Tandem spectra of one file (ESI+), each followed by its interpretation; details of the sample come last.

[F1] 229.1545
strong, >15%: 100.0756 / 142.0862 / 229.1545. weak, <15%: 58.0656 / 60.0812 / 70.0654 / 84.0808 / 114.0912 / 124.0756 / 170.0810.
Ion formula C11H21N2O3+; adduct and structure open. tR 0.3 min.
Peak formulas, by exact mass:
- 58.0656 C3H8N+
- 60.0812 C3H10N+
- 70.0654 C4H8N+
- 84.0808 C5H10N+
- 100.0756 C5H10NO+
- 114.0912 C6H12NO+
- 124.0756 C7H10NO+
- 142.0862 C7H12NO2+ (loss of C4H9NO)
- 170.0810 C8H12NO3+ (loss of C3H9N)
- 229.1545 C11H21N2O3+ (precursor)

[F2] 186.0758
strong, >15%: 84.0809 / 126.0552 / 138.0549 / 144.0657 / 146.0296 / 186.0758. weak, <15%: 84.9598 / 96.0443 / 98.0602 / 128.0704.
Ion formula C8H12NO4+; adduct and structure open. Class: Organooxygen compounds. tR 0.2 min.
Peak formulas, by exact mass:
- 84.0809 C5H10N+
- 96.0443 C5H6NO+ (loss of C3H6O3)
- 98.0602 C5H8NO+ (loss of C3H4O3)
- 126.0552 C6H8NO2+ (loss of C2H4O2)
- 128.0704 C6H10NO2+ (loss of C2H2O2)
- 138.0549 C7H8NO2+ (loss of CH4O2)
- 144.0657 C6H10NO3+ (loss of C2H2O)
- 186.0758 C8H12NO4+ (precursor)

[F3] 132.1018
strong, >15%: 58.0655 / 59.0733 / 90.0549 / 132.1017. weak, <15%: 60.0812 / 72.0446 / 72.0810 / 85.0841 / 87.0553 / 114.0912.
C6H14NO2+; most likely C6H13NO2 as [M+H]+. No structure assigned. tR 0.3 min.
Peak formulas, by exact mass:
- 58.0655 C3H8N+ (loss of C3H6O2)
- 72.0810 C4H10N+ (loss of C2H4O2)
- 90.0549 C3H8NO2+ (loss of C3H6)
- 114.0912 C6H12NO+ (loss of H2O)
- 132.1017 C6H14NO2+ (precursor)

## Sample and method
Organism or sample type: Homo sapiens
Mass spectrometer: Q Exactive
Preparation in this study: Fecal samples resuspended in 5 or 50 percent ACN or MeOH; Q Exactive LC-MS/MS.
Extract: 5% acetonitrile
Material: feces
Study: Fecal characterization test dataset
